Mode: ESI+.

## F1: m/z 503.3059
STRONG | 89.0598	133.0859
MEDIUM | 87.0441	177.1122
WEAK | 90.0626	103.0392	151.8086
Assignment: Putatively undecaethylene glycol (C22H46O12, [M+H]+): OCCOCCOCCOCCOCCOCCOCCOCCOCCOCCOCCO Isomers are not excluded. Compound class: Organic oxygen compounds > Organooxygen compounds. tR 4.2 min.

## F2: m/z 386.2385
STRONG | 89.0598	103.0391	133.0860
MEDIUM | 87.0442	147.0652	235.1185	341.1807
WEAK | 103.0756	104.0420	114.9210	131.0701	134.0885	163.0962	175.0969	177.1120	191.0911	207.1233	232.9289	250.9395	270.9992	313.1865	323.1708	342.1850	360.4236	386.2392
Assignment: Ion C16H36NO9+, likely [M+NH4]+ of C16H32O9; structure open. tR 3.4 min.
Structure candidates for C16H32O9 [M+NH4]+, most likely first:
  CCOC(=O)COCCOCCOCCOCCOCCOCCO (14%)
  other (86%)

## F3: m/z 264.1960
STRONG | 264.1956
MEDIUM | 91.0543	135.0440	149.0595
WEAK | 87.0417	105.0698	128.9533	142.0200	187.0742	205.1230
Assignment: The ion is C16H26NO2+. tR 4.5 min.

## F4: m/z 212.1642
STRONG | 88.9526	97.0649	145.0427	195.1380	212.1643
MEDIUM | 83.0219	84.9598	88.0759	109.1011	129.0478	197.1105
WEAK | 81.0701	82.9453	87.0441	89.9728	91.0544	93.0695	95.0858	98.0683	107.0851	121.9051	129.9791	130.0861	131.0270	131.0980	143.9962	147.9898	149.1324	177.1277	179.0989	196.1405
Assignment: The ion is C12H22NO2+. tR 4.5 min.

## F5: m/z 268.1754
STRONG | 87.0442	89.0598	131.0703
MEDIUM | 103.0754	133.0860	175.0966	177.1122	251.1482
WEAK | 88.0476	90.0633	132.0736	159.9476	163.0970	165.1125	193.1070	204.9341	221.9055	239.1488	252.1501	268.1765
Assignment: Ion C11H26NO6+, likely [M+NH4]+ of C11H22O6; structure open. tR 3.5 min.
Structure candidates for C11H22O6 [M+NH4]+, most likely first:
  COCCOCCOCCOCCOCC=O (22%)
  methyl 3-[2-[2-(2-methoxyethoxy)ethoxy]ethoxy]propanoate, COCCOCCOCCOCCC(=O)OC (14%)
  other (64%)

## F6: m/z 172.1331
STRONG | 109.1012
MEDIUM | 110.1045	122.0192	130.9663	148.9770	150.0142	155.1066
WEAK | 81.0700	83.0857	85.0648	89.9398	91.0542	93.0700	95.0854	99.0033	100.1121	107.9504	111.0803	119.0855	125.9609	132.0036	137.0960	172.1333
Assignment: Ion C9H18NO2+, likely [M+NH4]+ of C9H14O2; structure open. tR 4.1 min.

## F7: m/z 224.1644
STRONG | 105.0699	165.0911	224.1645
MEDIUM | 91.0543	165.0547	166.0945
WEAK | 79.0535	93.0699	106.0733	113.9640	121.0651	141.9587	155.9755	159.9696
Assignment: The ion is C13H22NO2+. tR 2.9 min.

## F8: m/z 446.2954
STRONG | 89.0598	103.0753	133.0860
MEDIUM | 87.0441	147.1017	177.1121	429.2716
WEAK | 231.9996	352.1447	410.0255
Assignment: Ion C19H44NO10+, likely [M+NH4]+ of C19H40O10; structure open. Class: Organooxygen compounds. tR 4.4 min.
Structure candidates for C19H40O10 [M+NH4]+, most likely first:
  nonaethylene glycol monomethyl ether, COCCOCCOCCOCCOCCOCCOCCOCCOCCO (50%)
  other (50%)

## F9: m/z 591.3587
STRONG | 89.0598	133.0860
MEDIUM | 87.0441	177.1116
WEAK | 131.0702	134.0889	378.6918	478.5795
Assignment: HO-PEG13-OH, C26H54O14, [M+H]+, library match (level 2). SMILES OCCOCCOCCOCCOCCOCCOCCOCCOCCOCCOCCOCCOCCO Stereochemistry is not determined. tR 4.6 min.

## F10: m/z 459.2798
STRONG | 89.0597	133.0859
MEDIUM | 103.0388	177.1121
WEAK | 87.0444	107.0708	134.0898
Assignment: The ion is C20H43O11+. Class: Organooxygen compounds. tR 4.1 min.

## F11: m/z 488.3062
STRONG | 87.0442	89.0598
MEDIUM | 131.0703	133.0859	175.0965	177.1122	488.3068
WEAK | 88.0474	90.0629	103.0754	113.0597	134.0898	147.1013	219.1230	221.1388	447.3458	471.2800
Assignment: Ion C21H46NO11+, likely [M+NH4]+ of C21H42O11; structure open. tR 5.0 min.
Structure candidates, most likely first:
  OCCOCCOCCOCCOCCOCCOCCOCCOCCOCC1CO1 as [M+NH4]+ (12%)
  COCCOCCOCCOCCOCCOCCOCCOCCOCCC(=O)OC as [M+NH4]+ (9%)
  NCOCCOCCOCCOCCOCCOCCOCCOCCOCCOCCO as [M+H]+ (5%)
  other (74%)

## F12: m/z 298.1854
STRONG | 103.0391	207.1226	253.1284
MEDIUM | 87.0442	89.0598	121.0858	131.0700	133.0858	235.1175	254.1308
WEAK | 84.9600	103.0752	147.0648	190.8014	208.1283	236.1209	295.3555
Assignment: Ion C12H28NO7+, likely [M+NH4]+ of C12H24O7; structure open. Class: Carboxylic acids and derivatives. tR 2.5 min.
Structure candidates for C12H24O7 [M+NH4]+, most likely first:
  CCOC(=O)COCCOCCOCCOCCO (48%)
  other (52%)

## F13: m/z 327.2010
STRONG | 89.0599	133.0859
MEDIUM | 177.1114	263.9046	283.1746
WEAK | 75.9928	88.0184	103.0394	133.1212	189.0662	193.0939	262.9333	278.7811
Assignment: Best structure, with high confidence: heptaethylene glycol, OCCOCCOCCOCCOCCOCCOCCO (C14H30O8, [M+H]+). Class: Organooxygen compounds. tR 3.0 min.
Structure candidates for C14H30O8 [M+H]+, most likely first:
  heptaethylene glycol, OCCOCCOCCOCCOCCOCCOCCO (95%)
  other (5%)

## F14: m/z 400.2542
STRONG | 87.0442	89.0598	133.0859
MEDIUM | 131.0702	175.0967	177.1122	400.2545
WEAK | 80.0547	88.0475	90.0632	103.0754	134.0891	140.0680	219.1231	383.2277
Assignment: Ion C17H38NO9+, likely [M+NH4]+ of C17H34O9; structure open. tR 4.5 min.
Structure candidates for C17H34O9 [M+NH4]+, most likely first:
  COCCOCCOCCOCCOCCOCCOCCC(=O)OC (30%)
  other (70%)

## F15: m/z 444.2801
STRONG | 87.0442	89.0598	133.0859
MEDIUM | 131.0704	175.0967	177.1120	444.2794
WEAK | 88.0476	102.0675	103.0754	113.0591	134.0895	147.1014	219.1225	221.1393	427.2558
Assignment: Ion C19H42NO10+, likely [M+NH4]+ of C19H38O10; structure open. tR 4.7 min.
Structure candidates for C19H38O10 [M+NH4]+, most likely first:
  COCCOCCOCCOCCOCCOCCOCCOCCC(=O)OC (14%)
  OCCOCCOCCOCCOCCOCCOCCOCCOCC1CO1 (5%)
  other (81%)

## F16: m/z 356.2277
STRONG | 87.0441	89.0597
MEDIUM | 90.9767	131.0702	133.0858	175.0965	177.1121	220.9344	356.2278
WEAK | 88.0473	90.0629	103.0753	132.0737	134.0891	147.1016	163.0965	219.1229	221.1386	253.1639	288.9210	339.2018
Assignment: Ion C15H34NO8+, likely [M+NH4]+ of C15H30O8; structure open. tR 4.3 min.
Structure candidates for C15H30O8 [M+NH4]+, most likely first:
  COCCOCCOCCOCCOCCOCCC(=O)OC (40%)
  COCCOCCOCCOCCOCCOCCOCC=O (4%)
  other (56%)

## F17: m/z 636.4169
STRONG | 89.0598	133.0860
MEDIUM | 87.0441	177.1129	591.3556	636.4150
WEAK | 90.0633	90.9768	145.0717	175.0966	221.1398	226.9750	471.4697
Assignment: Ion C28H62NO14+, likely [M+NH4]+ of C28H58O14; structure open. Class: Organooxygen compounds. tR 4.6 min.
Structure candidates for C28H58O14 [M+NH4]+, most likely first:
  CCOCCOCCOCCOCCOCCOCCOCCOCCOCCOCCOCCOCCOCCO (19%)
  OCCOCCOCCOCCOCCOCCOCCCCOCCOCCOCCOCCOCCOCCO (in silico) (13%)
  other (68%)

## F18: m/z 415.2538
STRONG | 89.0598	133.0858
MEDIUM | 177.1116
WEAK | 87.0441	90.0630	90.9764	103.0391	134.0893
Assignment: Formula C18H38O10, ion [M+H]+. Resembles Nonaethylene glycol (OCCOCCOCCOCCOCCOCCOCCOCCOCCO) but not peak for peak; possibly an isomer. Belongs to Organooxygen compounds. tR 3.8 min.

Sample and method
Acquired on: Q Exactive
Run type: blank
Method: positive mode
Dataset: Marine DOM Hawaii K-Bay Survey
Accession: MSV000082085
